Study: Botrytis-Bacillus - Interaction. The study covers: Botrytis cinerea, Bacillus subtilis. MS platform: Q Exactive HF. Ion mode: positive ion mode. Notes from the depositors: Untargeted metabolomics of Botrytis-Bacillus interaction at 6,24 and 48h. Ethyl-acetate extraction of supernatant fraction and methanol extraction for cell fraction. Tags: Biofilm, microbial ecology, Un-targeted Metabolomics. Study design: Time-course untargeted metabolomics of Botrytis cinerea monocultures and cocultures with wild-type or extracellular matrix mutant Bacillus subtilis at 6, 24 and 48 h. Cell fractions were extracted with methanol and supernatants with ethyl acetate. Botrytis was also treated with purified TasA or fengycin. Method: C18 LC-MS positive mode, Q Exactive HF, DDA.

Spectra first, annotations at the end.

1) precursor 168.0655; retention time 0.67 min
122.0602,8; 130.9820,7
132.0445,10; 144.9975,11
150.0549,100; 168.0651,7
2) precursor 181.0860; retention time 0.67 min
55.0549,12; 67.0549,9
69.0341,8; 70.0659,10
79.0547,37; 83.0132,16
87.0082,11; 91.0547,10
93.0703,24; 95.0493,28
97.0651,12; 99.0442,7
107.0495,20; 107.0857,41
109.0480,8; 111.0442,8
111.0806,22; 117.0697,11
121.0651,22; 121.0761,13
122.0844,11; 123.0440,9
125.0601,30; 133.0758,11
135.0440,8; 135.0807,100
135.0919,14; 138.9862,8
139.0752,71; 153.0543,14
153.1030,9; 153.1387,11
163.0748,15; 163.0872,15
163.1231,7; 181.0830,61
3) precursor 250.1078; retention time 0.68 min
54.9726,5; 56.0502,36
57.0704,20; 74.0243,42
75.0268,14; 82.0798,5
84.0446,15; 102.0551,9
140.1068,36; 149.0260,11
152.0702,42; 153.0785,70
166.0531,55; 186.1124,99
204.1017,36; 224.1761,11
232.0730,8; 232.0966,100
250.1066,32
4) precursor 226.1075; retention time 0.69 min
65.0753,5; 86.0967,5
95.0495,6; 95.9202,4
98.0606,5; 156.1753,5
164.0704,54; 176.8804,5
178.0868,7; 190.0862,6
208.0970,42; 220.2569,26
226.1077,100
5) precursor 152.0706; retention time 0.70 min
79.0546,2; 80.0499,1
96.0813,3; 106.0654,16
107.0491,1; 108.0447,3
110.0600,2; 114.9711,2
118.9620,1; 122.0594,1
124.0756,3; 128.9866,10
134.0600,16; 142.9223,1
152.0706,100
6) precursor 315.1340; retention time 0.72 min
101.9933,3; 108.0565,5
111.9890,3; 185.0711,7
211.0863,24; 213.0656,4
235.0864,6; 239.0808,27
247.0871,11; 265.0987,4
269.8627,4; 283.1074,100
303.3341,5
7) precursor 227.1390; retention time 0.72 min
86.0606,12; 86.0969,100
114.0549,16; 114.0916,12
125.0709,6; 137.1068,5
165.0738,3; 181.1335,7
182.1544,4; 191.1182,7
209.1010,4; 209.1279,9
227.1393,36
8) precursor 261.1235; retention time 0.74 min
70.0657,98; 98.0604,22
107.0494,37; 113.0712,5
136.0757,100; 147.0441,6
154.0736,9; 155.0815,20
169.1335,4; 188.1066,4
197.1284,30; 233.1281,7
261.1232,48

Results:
1 (168.0655): Likely formula C8H9NO3 ([M+H]+, ion C8H10NO3+). (p = 0.88).
Peaks: m/z 122.0602 C7H8NO+; m/z 132.0445 C8H6NO+; m/z 150.0549 C8H8NO2+; m/z 168.0651 C8H10NO3+ (precursor)
2 (181.0860): Unassigned.
3 (250.1078): Tentative composition C13H16NO4+.
Peaks: m/z 56.0502 C3H6N+; m/z 57.0704 C4H9+; m/z 74.0243 C2H4NO2+; m/z 84.0446 C4H6NO+; m/z 102.0551 C4H8NO2+; m/z 152.0702 C8H10NO2+; m/z 153.0785 C8H11NO2+•; m/z 204.1017 C12H14NO2+; m/z 232.0966 C13H14NO3+; m/z 250.1066 C13H16NO4+ (precursor)
Candidates for C13H15NO4 [M+H]+, with the chance of each: O=C(O)CCCN1C(=O)C2C3C=CC(C3)C2C1=O (0.11); not listed (0.89)
4 (226.1075): Likely formula C11H15NO4 ([M+H]+, ion C11H16NO4+). (p = 0.92).
Peaks: m/z 86.0967 C5H12N+; m/z 95.0495 C6H7O+; m/z 98.0606 C5H8NO+; m/z 164.0704 C9H10NO2+; m/z 178.0868 C10H12NO2+; m/z 190.0862 C11H12NO2+; m/z 208.0970 C11H14NO3+; m/z 226.1077 C11H16NO4+ (precursor)
5 (152.0706): Ion formula C8H10NO2+; adduct and structure open.
Peaks: m/z 79.0546 C6H7+; m/z 80.0499 C5H6N+; m/z 96.0813 C6H10N+; m/z 106.0654 C7H8N+; m/z 107.0491 C7H7O+; m/z 108.0447 C6H6NO+; m/z 110.0600 C6H8NO+; m/z 122.0594 C7H8NO+; m/z 124.0756 C7H10NO+; m/z 134.0600 C8H8NO+; m/z 152.0706 C8H10NO2+ (precursor)
Candidates for C8H11NO3 [M+H-H2O]+, with the chance of each: 1-(2-hydroxyethyl)-5-(hydroxymethyl)pyrrole-2-carbaldehyde, O=Cc1ccc(CO)n1CCO (0.40); not listed (0.60)
6 (315.1340): Likely formula C17H18N2O4 ([M+H]+, ion C17H19N2O4+). Likely class: Harmala alkaloids. (p = 0.98).
Peaks: m/z 185.0711 C11H9N2O+; m/z 211.0863 C13H11N2O+; m/z 213.0656 C12H9N2O2+; m/z 235.0864 C15H11N2O+; m/z 247.0871 C16H11N2O+; m/z 265.0987 C16H13N2O2+; m/z 283.1074 C16H15N2O3+
Candidates for C17H18N2O4 [M+H]+, with the chance of each: COC(CC(=O)c1nccc2c1[nH]c1ccccc12)C(O)CO (in silico) (0.18); not listed (0.82)
7 (227.1390): Likely formula C11H18N2O3 ([M+H]+, ion C11H19N2O3+). Likely class: Carboxylic acids and derivatives. (p = 0.83).
Peaks: m/z 86.0606 C4H8NO+; m/z 86.0969 C5H12N+; m/z 114.0549 C5H8NO2+; m/z 114.0916 C6H12NO+; m/z 125.0709 C6H9N2O+; m/z 137.1068 C8H13N2+; m/z 181.1335 C10H17N2O+; m/z 191.1182 C11H15N2O+; m/z 209.1279 C11H17N2O2+; m/z 227.1393 C11H19N2O3+ (precursor)
Candidates for C11H18N2O3 [M+H]+, with the chance of each: cyclo(L-Leu-L-4-Hyp), CC(C)CC1NC(=O)C2CC(O)CN2C1=O (0.15); CC(C)CC1NC(=O)C2C(O)CCN2C1=O (0.11); CCC(C)C1NC(=O)C2CC(O)CN2C1=O (0.06); CCC(C)C1NC(=O)C2C(O)CCN2C1=O (0.04); CC(C)CC1N=C(O)C2CCC(O)N2C1=O (0.03); not listed (0.61)
8 (261.1235): Level 2: cyclo(tyrosyl-prolyl) | C14H16N2O3 | [M+H]+ | O=C1C(Cc2ccc(O)cc2)N=C(O)C2CCCN12. (Organic acids and derivatives / Carboxylic acids and derivatives).
Peaks: m/z 70.0657 C4H8N+ pyrrolinium (proline/pyrrolidine immonium); m/z 98.0604 C5H8NO+; m/z 107.0494 C7H7O+ hydroxybenzyl; m/z 113.0712 C5H9N2O+; m/z 136.0757 C8H10NO+ tyrosine immonium; m/z 147.0441 C9H7O2+; m/z 155.0815 C7H11N2O2+ (*C1N=C(O)C2CCCN2C1=O); m/z 188.1066 C12H14NO+; m/z 233.1281 C13H17N2O2+; m/z 261.1232 C14H17N2O3+ (precursor)
